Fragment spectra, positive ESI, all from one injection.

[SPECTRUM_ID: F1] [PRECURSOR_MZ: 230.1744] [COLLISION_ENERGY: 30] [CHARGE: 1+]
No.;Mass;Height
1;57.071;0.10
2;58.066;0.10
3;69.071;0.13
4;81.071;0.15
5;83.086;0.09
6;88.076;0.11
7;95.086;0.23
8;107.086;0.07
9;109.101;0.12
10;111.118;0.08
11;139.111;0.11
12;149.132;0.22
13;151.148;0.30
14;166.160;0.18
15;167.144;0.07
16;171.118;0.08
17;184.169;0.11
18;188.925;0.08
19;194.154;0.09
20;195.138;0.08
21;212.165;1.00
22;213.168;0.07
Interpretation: Composition C12H24NO3+; not identified further. Elutes at 12.2 min.
Peaks:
  m/z 57.071 C4H9+
  m/z 69.071 C5H9+
  m/z 81.071 C6H9+
  m/z 83.086 C6H11+
  m/z 95.086 C7H11+
  m/z 107.086 C8H11+
  m/z 109.101 C8H13+
  m/z 111.118 C8H15+
  m/z 139.111 C9H15O+ loss of C3H9NO2
  m/z 149.132 C11H17+ loss of CH7NO3
  m/z 151.148 C11H19+ loss of CH5NO3
  m/z 166.160 C11H20N+ loss of CH2O2 + H2O
  m/z 167.144 C11H19O+ loss of CH5NO2
  m/z 184.169 C11H22NO+ loss of CH2O2
  m/z 194.154 C12H20NO+ loss of 2 H2O
  m/z 212.165 C12H22NO2+ loss of H2O

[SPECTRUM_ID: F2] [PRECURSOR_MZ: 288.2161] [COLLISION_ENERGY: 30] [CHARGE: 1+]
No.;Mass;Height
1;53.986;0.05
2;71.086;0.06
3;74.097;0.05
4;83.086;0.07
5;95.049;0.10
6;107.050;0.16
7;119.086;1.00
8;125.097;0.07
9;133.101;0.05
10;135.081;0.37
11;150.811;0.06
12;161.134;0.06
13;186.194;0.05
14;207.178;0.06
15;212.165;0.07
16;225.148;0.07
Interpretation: Ion formula probably C15H30NO4+. Elutes at 12.2 min.
Peaks:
  m/z 71.086 C5H11+
  m/z 83.086 C6H11+
  m/z 95.049 C6H7O+
  m/z 107.050 C7H7O+
  m/z 119.086 C9H11+
  m/z 125.097 C8H13O+
  m/z 133.101 C10H13+
  m/z 135.081 C9H11O+
  m/z 161.134 C12H17+
  m/z 212.165 C12H22NO2+ loss of C3H8O2

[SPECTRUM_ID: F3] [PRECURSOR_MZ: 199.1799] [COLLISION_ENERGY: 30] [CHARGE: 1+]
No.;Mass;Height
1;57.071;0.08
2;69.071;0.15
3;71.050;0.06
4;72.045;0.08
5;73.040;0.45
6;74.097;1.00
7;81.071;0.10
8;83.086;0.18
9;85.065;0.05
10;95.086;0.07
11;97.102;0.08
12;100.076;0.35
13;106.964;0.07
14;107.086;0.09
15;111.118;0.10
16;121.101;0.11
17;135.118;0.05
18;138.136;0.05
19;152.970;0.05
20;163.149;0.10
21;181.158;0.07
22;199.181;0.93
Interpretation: Likely formula C11H22N2O ([M+H]+, ion C11H23N2O+). Elutes at 12.3 min.
Candidates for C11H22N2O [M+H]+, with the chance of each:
  3-cyclohexyl-1,1-diethylurea, CCN(CC)C(=O)NC1CCCCC1, p=0.10
  other, p=0.90
Peaks:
  m/z 57.071 C4H9+
  m/z 69.071 C5H9+
  m/z 71.050 C4H7O+
  m/z 72.045 C3H6NO+
  m/z 73.040 C2H5N2O+
  m/z 74.097 C4H12N+
  m/z 81.071 C6H9+
  m/z 83.086 C6H11+
  m/z 85.065 C5H9O+
  m/z 95.086 C7H11+
  m/z 97.102 C7H13+
  m/z 100.076 C5H10NO+ loss of C6H13N
  m/z 107.086 C8H11+ loss of C3H12N2O
  m/z 111.118 C8H15+ loss of C3H8N2O
  m/z 121.101 C9H13+ loss of C2H10N2O
  m/z 135.118 C10H15+ loss of CH8N2O
  m/z 199.181 C11H23N2O+ (precursor)

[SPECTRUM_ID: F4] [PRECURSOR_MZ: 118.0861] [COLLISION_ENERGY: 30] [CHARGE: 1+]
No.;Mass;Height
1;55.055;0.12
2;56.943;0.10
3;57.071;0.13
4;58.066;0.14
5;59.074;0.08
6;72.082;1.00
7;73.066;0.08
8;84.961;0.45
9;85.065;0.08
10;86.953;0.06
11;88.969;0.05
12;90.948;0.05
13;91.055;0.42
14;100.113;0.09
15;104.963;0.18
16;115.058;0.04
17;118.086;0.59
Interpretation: Composition C5H12NO2+; not identified further. Likely class: Carboxylic acids and derivatives. Elutes at 12.3 min.
Peaks:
  m/z 55.055 C4H7+ loss of CH5NO2
  m/z 57.071 C4H9+ loss of CH3NO2
  m/z 58.066 C3H8N+ loss of C2H4O2
  m/z 72.082 C4H10N+ loss of CH2O2
  m/z 73.066 C4H9O+ loss of CH3NO
  m/z 118.086 C5H12NO2+ (precursor)

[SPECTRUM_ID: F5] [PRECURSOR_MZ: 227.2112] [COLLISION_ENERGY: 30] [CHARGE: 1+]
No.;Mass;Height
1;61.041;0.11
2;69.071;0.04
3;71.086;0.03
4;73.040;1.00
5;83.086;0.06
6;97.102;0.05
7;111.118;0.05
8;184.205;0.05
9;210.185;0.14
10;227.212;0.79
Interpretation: Likely formula C13H26N2O ([M+H]+, ion C13H27N2O+). Elutes at 12.3 min.
Peaks:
  m/z 69.071 C5H9+
  m/z 73.040 C2H5N2O+
  m/z 83.086 C6H11+
  m/z 97.102 C7H13+
  m/z 111.118 C8H15+
  m/z 210.185 C13H24NO+ loss of NH3
  m/z 227.212 C13H27N2O+ (precursor)

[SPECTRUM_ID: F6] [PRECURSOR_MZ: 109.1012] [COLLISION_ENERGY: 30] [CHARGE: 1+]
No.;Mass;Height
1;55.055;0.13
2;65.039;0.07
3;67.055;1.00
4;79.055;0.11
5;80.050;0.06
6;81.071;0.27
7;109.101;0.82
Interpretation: Composition C8H13+; not identified further. Elutes at 12.3 min.
Peaks:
  m/z 55.055 C4H7+ loss of C4H6
  m/z 65.039 C5H5+ loss of C3H8
  m/z 67.055 C5H7+ loss of C3H6
  m/z 79.055 C6H7+ loss of C2H6
  m/z 81.071 C6H9+ loss of C2H4
  m/z 109.101 C8H13+ (precursor)

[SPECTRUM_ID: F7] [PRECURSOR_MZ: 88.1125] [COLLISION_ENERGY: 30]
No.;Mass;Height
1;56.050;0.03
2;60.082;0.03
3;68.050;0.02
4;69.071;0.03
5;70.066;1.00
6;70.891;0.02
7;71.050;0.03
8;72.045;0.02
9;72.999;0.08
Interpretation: No annotation. Elutes at 12.3 min.

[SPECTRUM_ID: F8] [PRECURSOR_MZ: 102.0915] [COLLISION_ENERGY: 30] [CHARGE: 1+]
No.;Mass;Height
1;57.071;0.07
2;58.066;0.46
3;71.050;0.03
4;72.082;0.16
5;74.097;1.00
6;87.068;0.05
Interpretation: Composition C5H12NO+; not identified further. Elutes at 12.4 min.
Peaks:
  m/z 57.071 C4H9+ loss of CH3NO
  m/z 58.066 C3H8N+ loss of C2H4O
  m/z 72.082 C4H10N+ loss of CH2O
  m/z 74.097 C4H12N+ loss of CO

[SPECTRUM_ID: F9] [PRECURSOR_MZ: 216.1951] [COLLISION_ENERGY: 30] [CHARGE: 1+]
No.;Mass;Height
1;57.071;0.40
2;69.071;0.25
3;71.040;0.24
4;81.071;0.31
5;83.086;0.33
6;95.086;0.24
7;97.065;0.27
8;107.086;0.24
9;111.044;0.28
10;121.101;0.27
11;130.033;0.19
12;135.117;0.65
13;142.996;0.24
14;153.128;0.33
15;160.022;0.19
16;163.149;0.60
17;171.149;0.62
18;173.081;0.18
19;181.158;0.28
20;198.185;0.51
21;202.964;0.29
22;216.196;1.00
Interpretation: Composition C12H26NO2+; not identified further. Elutes at 12.4 min.
Peaks:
  m/z 57.071 C4H9+
  m/z 69.071 C5H9+
  m/z 81.071 C6H9+
  m/z 83.086 C6H11+
  m/z 95.086 C7H11+
  m/z 97.065 C6H9O+
  m/z 107.086 C8H11+
  m/z 121.101 C9H13+ loss of C3H13NO2
  m/z 135.117 C10H15+ loss of C2H11NO2
  m/z 153.128 C10H17O+ loss of C2H9NO
  m/z 163.149 C12H19+ loss of 2 H2O + NH3
  m/z 181.158 C12H21O+ loss of H2O + NH3
  m/z 216.196 C12H26NO2+ (precursor)

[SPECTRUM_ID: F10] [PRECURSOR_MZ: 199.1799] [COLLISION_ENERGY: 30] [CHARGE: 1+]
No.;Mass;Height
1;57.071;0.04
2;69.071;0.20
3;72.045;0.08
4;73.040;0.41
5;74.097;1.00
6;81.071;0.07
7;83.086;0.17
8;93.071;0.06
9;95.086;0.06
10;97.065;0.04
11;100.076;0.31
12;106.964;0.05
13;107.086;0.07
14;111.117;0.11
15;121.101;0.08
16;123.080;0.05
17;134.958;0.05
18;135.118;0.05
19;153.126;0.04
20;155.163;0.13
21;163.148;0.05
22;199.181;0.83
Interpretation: Likely formula C11H22N2O ([M+H]+, ion C11H23N2O+). Elutes at 12.4 min.
Candidates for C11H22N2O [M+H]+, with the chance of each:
  3-cyclohexyl-1,1-diethylurea, CCN(CC)C(=O)NC1CCCCC1, p=0.10
  other, p=0.90
Peaks:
  m/z 57.071 C4H9+
  m/z 69.071 C5H9+
  m/z 72.045 C3H6NO+
  m/z 73.040 C2H5N2O+
  m/z 74.097 C4H12N+
  m/z 81.071 C6H9+
  m/z 83.086 C6H11+
  m/z 93.071 C7H9+
  m/z 95.086 C7H11+
  m/z 97.065 C6H9O+
  m/z 100.076 C5H10NO+ loss of C6H13N
  m/z 107.086 C8H11+ loss of C3H12N2O
  m/z 111.117 C8H15+ loss of C3H8N2O
  m/z 121.101 C9H13+ loss of C2H10N2O
  m/z 135.118 C10H15+ loss of CH8N2O
  m/z 199.181 C11H23N2O+ (precursor)

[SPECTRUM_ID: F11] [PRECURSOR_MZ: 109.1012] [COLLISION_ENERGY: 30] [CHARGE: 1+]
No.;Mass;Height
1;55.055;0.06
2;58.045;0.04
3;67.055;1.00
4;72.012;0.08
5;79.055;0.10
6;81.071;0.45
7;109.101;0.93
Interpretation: Composition C8H13+; not identified further. Elutes at 12.5 min.
Peaks:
  m/z 55.055 C4H7+ loss of C4H6
  m/z 67.055 C5H7+ loss of C3H6
  m/z 79.055 C6H7+ loss of C2H6
  m/z 81.071 C6H9+ loss of C2H4
  m/z 109.101 C8H13+ (precursor)

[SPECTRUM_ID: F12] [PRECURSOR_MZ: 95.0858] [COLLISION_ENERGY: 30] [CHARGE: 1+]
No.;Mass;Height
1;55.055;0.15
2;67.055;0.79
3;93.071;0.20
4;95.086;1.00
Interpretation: Composition C7H11+; not identified further. Elutes at 12.5 min.
Peaks:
  m/z 55.055 C4H7+ loss of C3H4
  m/z 67.055 C5H7+ loss of C2H4
  m/z 95.086 C7H11+ (precursor)

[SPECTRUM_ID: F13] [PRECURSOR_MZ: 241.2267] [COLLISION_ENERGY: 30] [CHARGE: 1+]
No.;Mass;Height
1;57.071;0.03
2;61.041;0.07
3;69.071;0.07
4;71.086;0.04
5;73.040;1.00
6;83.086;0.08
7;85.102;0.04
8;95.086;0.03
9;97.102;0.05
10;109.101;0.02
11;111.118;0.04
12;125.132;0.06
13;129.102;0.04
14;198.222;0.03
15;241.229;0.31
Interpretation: Likely formula C14H28N2O ([M+H]+, ion C14H29N2O+). Elutes at 12.5 min.
Candidates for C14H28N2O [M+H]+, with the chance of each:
  4-undecylimidazolidin-2-one, CCCCCCCCCCCC1CNC(=O)N1, p=0.08
  5,5-dipentyl-1,3-diazinan-2-one, CCCCCC1(CCCCC)CNC(=O)NC1, p=0.07
  4,5,6-tri(propan-2-yl)-1,3-diazepan-2-one, CC(C)C1CNC(=O)NC(C(C)C)C1C(C)C, p=0.04
  CCCCCC1(CCCCC)CCNC(=O)N1 (in silico), p=0.03
  other, p=0.78
Peaks:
  m/z 69.071 C5H9+
  m/z 73.040 C2H5N2O+
  m/z 83.086 C6H11+
  m/z 97.102 C7H13+
  m/z 111.118 C8H15+
  m/z 125.132 C9H17+
  m/z 129.102 C6H13N2O+
  m/z 241.229 C14H29N2O+ (precursor)

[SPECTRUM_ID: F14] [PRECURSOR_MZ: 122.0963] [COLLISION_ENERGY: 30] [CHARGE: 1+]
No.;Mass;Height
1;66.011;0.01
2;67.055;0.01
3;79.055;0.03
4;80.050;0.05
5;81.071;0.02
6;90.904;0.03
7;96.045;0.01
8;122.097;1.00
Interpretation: Composition C8H12N+; not identified further. Elutes at 12.6 min.
Peaks:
  m/z 67.055 C5H7+ loss of C3H5N
  m/z 79.055 C6H7+ loss of C2H5N
  m/z 80.050 C5H6N+ loss of C3H6
  m/z 81.071 C6H9+ loss of C2H3N
  m/z 122.097 C8H12N+ (precursor)

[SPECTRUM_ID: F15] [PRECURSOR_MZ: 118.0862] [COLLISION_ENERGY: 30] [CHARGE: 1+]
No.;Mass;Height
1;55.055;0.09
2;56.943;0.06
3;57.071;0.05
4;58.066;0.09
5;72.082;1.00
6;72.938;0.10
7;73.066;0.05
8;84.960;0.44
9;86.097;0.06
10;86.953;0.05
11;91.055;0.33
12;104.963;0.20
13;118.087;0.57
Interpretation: Composition C5H12NO2+; not identified further. Likely class: Carboxylic acids and derivatives. Elutes at 12.6 min.
Peaks:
  m/z 55.055 C4H7+ loss of CH5NO2
  m/z 57.071 C4H9+ loss of CH3NO2
  m/z 58.066 C3H8N+ loss of C2H4O2
  m/z 72.082 C4H10N+ loss of CH2O2
  m/z 73.066 C4H9O+ loss of CH3NO
  m/z 118.087 C5H12NO2+ (precursor)

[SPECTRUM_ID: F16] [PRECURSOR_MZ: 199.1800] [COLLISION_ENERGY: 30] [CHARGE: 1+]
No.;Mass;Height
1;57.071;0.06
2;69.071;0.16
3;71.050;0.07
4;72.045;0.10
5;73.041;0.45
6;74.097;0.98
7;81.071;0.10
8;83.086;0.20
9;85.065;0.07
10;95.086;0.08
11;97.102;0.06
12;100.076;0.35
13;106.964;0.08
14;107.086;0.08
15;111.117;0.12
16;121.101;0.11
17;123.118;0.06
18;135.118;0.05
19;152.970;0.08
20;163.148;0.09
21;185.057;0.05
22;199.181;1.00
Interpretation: Likely formula C11H22N2O ([M+H]+, ion C11H23N2O+). Elutes at 12.6 min.
Candidates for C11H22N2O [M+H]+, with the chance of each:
  3-cyclohexyl-1,1-diethylurea, CCN(CC)C(=O)NC1CCCCC1, p=0.10
  other, p=0.90
Peaks:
  m/z 57.071 C4H9+
  m/z 69.071 C5H9+
  m/z 71.050 C4H7O+
  m/z 72.045 C3H6NO+
  m/z 73.041 C2H5N2O+
  m/z 74.097 C4H12N+
  m/z 81.071 C6H9+
  m/z 83.086 C6H11+
  m/z 85.065 C5H9O+
  m/z 95.086 C7H11+
  m/z 97.102 C7H13+
  m/z 100.076 C5H10NO+ loss of C6H13N
  m/z 107.086 C8H11+ loss of C3H12N2O
  m/z 111.117 C8H15+ loss of C3H8N2O
  m/z 123.118 C9H15+ loss of C2H8N2O
  m/z 135.118 C10H15+ loss of CH8N2O
  m/z 199.181 C11H23N2O+ (precursor)

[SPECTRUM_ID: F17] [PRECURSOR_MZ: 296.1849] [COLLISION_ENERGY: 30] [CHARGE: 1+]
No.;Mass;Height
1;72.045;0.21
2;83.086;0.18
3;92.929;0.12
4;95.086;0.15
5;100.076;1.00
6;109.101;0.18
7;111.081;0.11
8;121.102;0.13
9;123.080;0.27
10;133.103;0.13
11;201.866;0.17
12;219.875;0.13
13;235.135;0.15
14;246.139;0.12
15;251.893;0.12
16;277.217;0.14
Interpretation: Composition C16H26NO4+; not identified further. Elutes at 12.6 min.
Peaks:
  m/z 83.086 C6H11+
  m/z 95.086 C7H11+
  m/z 109.101 C8H13+
  m/z 111.081 C7H11O+
  m/z 121.102 C9H13+
  m/z 123.080 C8H11O+
  m/z 133.103 C10H13+

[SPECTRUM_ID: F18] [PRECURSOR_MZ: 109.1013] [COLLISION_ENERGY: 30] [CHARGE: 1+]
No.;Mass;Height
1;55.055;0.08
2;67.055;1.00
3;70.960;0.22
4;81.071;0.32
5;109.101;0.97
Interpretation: Composition C8H13+; not identified further. Elutes at 12.6 min.
Peaks:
  m/z 55.055 C4H7+ loss of C4H6
  m/z 67.055 C5H7+ loss of C3H6
  m/z 81.071 C6H9+ loss of C2H4
  m/z 109.101 C8H13+ (precursor)

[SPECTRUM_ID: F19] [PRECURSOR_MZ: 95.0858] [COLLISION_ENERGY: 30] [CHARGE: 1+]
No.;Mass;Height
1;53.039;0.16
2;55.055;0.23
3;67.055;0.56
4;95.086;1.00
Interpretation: Composition C7H11+; not identified further. Elutes at 12.7 min.
Peaks:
  m/z 53.039 C4H5+ loss of C3H6
  m/z 55.055 C4H7+ loss of C3H4
  m/z 67.055 C5H7+ loss of C2H4
  m/z 95.086 C7H11+ (precursor)

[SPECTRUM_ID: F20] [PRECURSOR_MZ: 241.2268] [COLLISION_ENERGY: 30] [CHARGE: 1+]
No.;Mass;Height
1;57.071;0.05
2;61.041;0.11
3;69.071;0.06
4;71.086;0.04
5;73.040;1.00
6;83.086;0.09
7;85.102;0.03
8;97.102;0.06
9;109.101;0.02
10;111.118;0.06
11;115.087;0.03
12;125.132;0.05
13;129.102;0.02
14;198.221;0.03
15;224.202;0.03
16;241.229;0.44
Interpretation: Likely formula C14H28N2O ([M+H]+, ion C14H29N2O+). Elutes at 12.7 min.
Candidates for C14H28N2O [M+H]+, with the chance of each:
  4-undecylimidazolidin-2-one, CCCCCCCCCCCC1CNC(=O)N1, p=0.08
  5,5-dipentyl-1,3-diazinan-2-one, CCCCCC1(CCCCC)CNC(=O)NC1, p=0.07
  4,5,6-tri(propan-2-yl)-1,3-diazepan-2-one, CC(C)C1CNC(=O)NC(C(C)C)C1C(C)C, p=0.04
  CCCCCC1(CCCCC)CCNC(=O)N1 (in silico), p=0.03
  other, p=0.78
Peaks:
  m/z 57.071 C4H9+
  m/z 69.071 C5H9+
  m/z 73.040 C2H5N2O+
  m/z 83.086 C6H11+
  m/z 97.102 C7H13+
  m/z 111.118 C8H15+
  m/z 125.132 C9H17+
  m/z 241.229 C14H29N2O+ (precursor)

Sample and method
Sample origin: Homo sapiens
Mass spectrometer: Agilent 6545 QTOF
Preparation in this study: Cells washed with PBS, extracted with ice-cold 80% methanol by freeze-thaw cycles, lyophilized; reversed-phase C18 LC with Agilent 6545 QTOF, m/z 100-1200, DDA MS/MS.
Sample metadata: strain: MDA-MB-231; extract: 80% methanol; material: breast cancer cells; genotype: KDM2B knockdown (shKDM2B); chromatography: Reversed phase; Agilent InfityLab Poroshell 120 SB-C18 (100 x 2.1mm, 2.7um)
Project: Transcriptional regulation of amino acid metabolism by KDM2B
